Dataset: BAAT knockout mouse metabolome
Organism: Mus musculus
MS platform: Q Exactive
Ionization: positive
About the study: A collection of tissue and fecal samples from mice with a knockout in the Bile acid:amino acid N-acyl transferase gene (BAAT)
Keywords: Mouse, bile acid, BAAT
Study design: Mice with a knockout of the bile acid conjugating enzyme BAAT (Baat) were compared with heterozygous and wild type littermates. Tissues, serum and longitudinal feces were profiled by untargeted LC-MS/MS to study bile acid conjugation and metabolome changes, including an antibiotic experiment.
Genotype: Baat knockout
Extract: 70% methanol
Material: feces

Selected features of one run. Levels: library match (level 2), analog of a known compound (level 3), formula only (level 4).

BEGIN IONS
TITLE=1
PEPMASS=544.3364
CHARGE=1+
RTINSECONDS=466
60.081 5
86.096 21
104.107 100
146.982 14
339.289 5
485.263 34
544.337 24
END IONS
LPC 18:1, C26H52NO7P, [M+Na]+ (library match). Double-bond position and branching are not determined. Compound class: lysophosphatidylcholine.
Annotated peaks: 86.096 C5H12N+; 104.107 C5H14NO+; 146.982 C2H5NaO4P+; 339.289 C21H39O3+; 485.263 C23H43NaO7P+ loss of C3H9N; 544.337 C26H52NNaO7P+ precursor

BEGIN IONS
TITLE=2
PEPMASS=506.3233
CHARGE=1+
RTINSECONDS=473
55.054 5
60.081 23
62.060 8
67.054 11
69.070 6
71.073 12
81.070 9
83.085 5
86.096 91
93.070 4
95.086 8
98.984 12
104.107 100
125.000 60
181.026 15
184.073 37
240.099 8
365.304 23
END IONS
The ion is C25H49NO7P+. Class: Glycerophospholipids. Confidence 1.00.
Annotated peaks: 55.054 C4H7+; 60.081 C3H10N+; 62.060 C2H8NO+; 67.054 C5H7+; 69.070 C5H9+; 81.070 C6H9+; 83.085 C6H11+; 86.096 C5H12N+; 93.070 C7H9+; 95.086 C7H11+; 98.984 H4O4P+; 104.107 C5H14NO+; 125.000 C2H6O4P+; 181.026 C5H10O5P+; 184.073 C5H15NO4P+; 240.099 C8H19NO5P+; 365.304 C23H41O3+

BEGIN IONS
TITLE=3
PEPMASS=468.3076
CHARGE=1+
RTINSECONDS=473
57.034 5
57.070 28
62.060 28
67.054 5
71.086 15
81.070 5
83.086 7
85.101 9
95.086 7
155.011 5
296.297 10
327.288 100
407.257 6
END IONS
Lipid: LPE 17:0 (C22H46NO7P, [M+H]+). Branching and the place of the chain on the backbone are not determined.
Annotated peaks: 57.034 C3H5O+; 57.070 C4H9+; 62.060 C2H8NO+; 67.054 C5H7+; 71.086 C5H11+; 81.070 C6H9+; 83.086 C6H11+; 85.101 C6H13+; 95.086 C7H11+; 155.011 C3H8O5P+; 327.288 C20H39O3+

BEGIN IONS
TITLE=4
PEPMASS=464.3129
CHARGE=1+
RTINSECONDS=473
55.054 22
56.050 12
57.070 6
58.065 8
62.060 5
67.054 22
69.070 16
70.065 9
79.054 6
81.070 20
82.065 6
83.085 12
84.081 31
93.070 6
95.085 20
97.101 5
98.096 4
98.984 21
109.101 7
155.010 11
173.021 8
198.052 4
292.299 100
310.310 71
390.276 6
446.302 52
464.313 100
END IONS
C23H47NO6P+; most likely C23H46NO6P as [M+H]+. No structure assigned. Class: Glycerophospholipids. Confidence 0.96.
Annotated peaks: 55.054 C4H7+; 56.050 C3H6N+; 57.070 C4H9+; 58.065 C3H8N+; 62.060 C2H8NO+; 67.054 C5H7+; 69.070 C5H9+; 70.065 C4H8N+; 79.054 C6H7+; 81.070 C6H9+; 82.065 C5H8N+; 83.085 C6H11+; 84.081 C5H10N+; 93.070 C7H9+; 95.085 C7H11+; 97.101 C7H13+; 98.096 C6H12N+; 98.984 H4O4P+; 109.101 C8H13+; 155.010 C3H8O5P+; 173.021 C3H10O6P+; 198.052 C5H13NO5P+; 292.299 C20H38N+; 310.310 C20H40NO+; 390.276 C20H41NO4P+ loss of C3H6O2; 446.302 C23H45NO5P+ loss of H2O; 464.313 C23H47NO6P+ precursor
Ranked candidates for C23H46NO6P [M+H]+: CCCCCC=CCC=CCCCCCCCCNCCOP(=O)(O)OCC(O)CO (in silico), p=0.13; something else, p=0.87

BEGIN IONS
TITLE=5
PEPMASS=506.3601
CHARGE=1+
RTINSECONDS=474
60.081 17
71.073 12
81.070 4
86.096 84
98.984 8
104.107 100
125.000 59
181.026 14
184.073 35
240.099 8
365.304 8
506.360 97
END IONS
C26H53NO6P+; most likely C26H52NO6P as [M+H]+. No structure assigned. Class: Glycerophospholipids. Confidence 0.94.
Annotated peaks: 60.081 C3H10N+; 81.070 C6H9+; 86.096 C5H12N+; 98.984 H4O4P+; 104.107 C5H14NO+; 125.000 C2H6O4P+; 181.026 C5H10O5P+; 184.073 C5H15NO4P+; 240.099 C8H19NO5P+; 365.304 C23H41O3+; 506.360 C26H53NO6P+ precursor

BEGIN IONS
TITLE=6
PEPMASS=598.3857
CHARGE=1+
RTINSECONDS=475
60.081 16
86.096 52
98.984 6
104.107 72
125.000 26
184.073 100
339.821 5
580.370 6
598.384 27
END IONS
Level 3: LPC 24:5 | C32H56NO7P | [M+H]+. Double-bond position and branching are not determined.
Annotated peaks: 60.081 C3H10N+; 86.096 C5H12N+; 98.984 H4O4P+; 104.107 C5H14NO+; 125.000 C2H6O4P+; 184.073 C5H15NO4P+; 598.384 C32H57NO7P+ precursor

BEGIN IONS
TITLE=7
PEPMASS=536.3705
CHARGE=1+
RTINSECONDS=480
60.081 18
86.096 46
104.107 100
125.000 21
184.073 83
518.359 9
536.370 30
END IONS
Lipid: LPC 19:1 (C27H54NO7P, [M+H]+).
Annotated peaks: 60.081 C3H10N+; 86.096 C5H12N+; 104.107 C5H14NO+; 125.000 C2H6O4P+; 184.073 C5H15NO4P+; 518.359 C27H53NO6P+ loss of H2O; 536.370 C27H55NO7P+ precursor

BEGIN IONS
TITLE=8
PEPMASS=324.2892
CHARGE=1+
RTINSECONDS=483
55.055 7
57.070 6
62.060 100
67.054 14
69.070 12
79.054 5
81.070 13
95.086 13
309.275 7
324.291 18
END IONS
Lipid NAE 18:2 (C20H37NO2, [M+H]+); chains and positions are not fixed. Confidence 0.97.
Annotated peaks: 55.055 C4H7+; 57.070 C4H9+; 62.060 C2H8NO+; 67.054 C5H7+; 69.070 C5H9+; 79.054 C6H7+; 81.070 C6H9+; 95.086 C7H11+; 324.291 C20H38NO2+ precursor

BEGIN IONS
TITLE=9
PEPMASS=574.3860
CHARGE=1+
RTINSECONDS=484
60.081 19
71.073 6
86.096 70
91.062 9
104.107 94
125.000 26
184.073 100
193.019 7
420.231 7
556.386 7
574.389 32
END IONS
[M+H]+ of LPC 22:3, C30H56NO7P (rule-based lipid annotation). Double-bond position and branching are not determined.
Annotated peaks: 60.081 C3H10N+; 86.096 C5H12N+; 104.107 C5H14NO+; 125.000 C2H6O4P+; 184.073 C5H15NO4P+; 574.389 C30H57NO7P+ precursor

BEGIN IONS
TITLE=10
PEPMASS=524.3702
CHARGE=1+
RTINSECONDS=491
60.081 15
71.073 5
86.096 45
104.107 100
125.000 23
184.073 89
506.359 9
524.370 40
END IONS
lysophosphatidylcholine; LPC 18:0; C26H54NO7P; [M+H]+. The spectrum gives chain length, not branching or attachment site.
Annotated peaks: 60.081 C3H10N+; 86.096 C5H12N+; 104.107 C5H14NO+; 125.000 C2H6O4P+; 184.073 C5H15NO4P+; 506.359 C26H53NO6P+ loss of H2O; 524.370 C26H55NO7P+ precursor

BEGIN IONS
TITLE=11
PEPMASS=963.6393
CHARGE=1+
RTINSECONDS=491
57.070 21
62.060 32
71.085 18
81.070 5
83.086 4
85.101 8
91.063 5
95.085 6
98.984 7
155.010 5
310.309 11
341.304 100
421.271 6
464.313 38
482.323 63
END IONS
The ion is C46H97N2O14P2+. Class: Glycerophospholipids. Confidence 0.96.
Annotated peaks: 57.070 C4H9+; 62.060 C2H8NO+; 71.085 C5H11+; 81.070 C6H9+; 83.086 C6H11+; 85.101 C6H13+; 95.085 C7H11+; 98.984 H4O4P+; 155.010 C3H8O5P+; 310.309 C20H40NO+; 341.304 C21H41O3+; 421.271 C21H42O6P+; 464.313 C23H47NO6P+; 482.323 C23H49NO7P+

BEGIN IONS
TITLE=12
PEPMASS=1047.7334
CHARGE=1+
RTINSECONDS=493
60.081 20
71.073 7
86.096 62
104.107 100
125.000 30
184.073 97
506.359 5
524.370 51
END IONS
The ion is C52H109N2O14P2+. Class: Glycerophospholipids. Confidence 0.99.
Annotated peaks: 60.081 C3H10N+; 86.096 C5H12N+; 104.107 C5H14NO+; 125.000 C2H6O4P+; 184.073 C5H15NO4P+; 506.359 C26H53NO6P+

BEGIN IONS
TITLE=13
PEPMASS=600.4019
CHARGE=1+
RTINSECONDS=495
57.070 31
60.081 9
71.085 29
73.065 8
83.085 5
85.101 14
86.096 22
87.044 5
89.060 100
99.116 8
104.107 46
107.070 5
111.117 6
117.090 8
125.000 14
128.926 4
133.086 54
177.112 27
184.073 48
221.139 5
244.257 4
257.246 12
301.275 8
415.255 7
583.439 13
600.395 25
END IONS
Lipid: LPC 24:4 (C32H58NO7P, [M+H]+).
Annotated peaks: 57.070 C4H9+; 60.081 C3H10N+; 71.085 C5H11+; 73.065 C4H9O+; 83.085 C6H11+; 85.101 C6H13+; 86.096 C5H12N+; 87.044 C4H7O2+; 99.116 C7H15+; 104.107 C5H14NO+; 107.070 C4H11O3+; 111.117 C8H15+; 117.090 C6H13O2+; 125.000 C2H6O4P+; 184.073 C5H15NO4P+; 257.246 C16H33O2+; 600.395 C32H59NO7P+ precursor

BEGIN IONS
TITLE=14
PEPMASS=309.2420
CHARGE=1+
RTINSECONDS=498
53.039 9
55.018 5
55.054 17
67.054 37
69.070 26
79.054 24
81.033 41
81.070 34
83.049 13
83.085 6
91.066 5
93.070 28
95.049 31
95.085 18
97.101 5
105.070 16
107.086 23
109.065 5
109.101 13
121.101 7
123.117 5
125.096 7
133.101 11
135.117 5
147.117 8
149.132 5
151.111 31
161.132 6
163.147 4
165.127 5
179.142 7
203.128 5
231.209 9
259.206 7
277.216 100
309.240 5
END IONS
The ion is C19H33O3+. Class: Fatty Acyls. Confidence 1.00.
Annotated peaks: 53.039 C4H5+; 55.018 C3H3O+; 55.054 C4H7+; 67.054 C5H7+; 69.070 C5H9+; 79.054 C6H7+; 81.033 C5H5O+; 81.070 C6H9+; 83.049 C5H7O+; 83.085 C6H11+; 93.070 C7H9+; 95.049 C6H7O+; 95.085 C7H11+; 97.101 C7H13+; 105.070 C8H9+; 107.086 C8H11+; 109.065 C7H9O+; 109.101 C8H13+; 121.101 C9H13+; 123.117 C9H15+; 125.096 C8H13O+; 133.101 C10H13+; 135.117 C10H15+; 147.117 C11H15+; 149.132 C11H17+; 151.111 C10H15O+; 161.132 C12H17+; 163.147 C12H19+; 165.127 C11H17O+; 179.142 C12H19O+; 259.206 C18H27O+ loss of CH6O2; 277.216 C18H29O2+ loss of CH4O; 309.240 C19H33O3+ precursor

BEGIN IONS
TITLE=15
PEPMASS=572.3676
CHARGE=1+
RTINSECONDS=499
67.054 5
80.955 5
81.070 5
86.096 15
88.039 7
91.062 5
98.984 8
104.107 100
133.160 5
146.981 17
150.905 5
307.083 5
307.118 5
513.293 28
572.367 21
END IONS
C28H56NNaO7P+; most likely C28H56NO7P as [M+Na]+. No structure assigned. Class: Glycerophospholipids. Confidence 0.95.
Annotated peaks: 67.054 C5H7+; 81.070 C6H9+; 86.096 C5H12N+; 88.039 C3H6NO2+; 104.107 C5H14NO+; 146.981 C2H5NaO4P+; 572.367 C28H56NNaO7P+ precursor

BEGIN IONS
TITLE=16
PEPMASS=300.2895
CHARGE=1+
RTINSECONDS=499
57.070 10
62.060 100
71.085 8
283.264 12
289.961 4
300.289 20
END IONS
Lipid: NAE 16:0 (C18H37NO2, [M+H]+).
Annotated peaks: 57.070 C4H9+; 62.060 C2H8NO+; 71.085 C5H11+; 300.289 C18H38NO2+ precursor

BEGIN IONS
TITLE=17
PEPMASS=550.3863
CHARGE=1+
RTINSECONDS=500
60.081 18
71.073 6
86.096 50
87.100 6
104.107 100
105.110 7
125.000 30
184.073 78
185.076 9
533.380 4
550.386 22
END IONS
Fragments are those of a lysophosphatidylcholine. Mass fits LPC 20:1, C28H56NO7P, as [M+H]+. Double-bond position and branching are not determined.
Annotated peaks: 60.081 C3H10N+; 86.096 C5H12N+; 104.107 C5H14NO+; 125.000 C2H6O4P+; 184.073 C5H15NO4P+; 550.386 C28H57NO7P+ precursor

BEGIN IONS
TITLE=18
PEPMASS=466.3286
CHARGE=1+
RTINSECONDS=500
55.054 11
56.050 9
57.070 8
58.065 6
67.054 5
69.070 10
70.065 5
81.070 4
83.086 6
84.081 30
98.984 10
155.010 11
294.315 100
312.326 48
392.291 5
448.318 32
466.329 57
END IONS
C23H49NO6P+; most likely C23H48NO6P as [M+H]+. No structure assigned. Class: Glycerophospholipids. Confidence 0.97.
Annotated peaks: 55.054 C4H7+; 56.050 C3H6N+; 57.070 C4H9+; 58.065 C3H8N+; 67.054 C5H7+; 69.070 C5H9+; 70.065 C4H8N+; 81.070 C6H9+; 83.086 C6H11+; 84.081 C5H10N+; 98.984 H4O4P+; 155.010 C3H8O5P+; 294.315 C20H40N+; 312.326 C20H42NO+; 392.291 C20H43NO4P+ loss of C3H6O2; 448.318 C23H47NO5P+ loss of H2O; 466.329 C23H49NO6P+ precursor
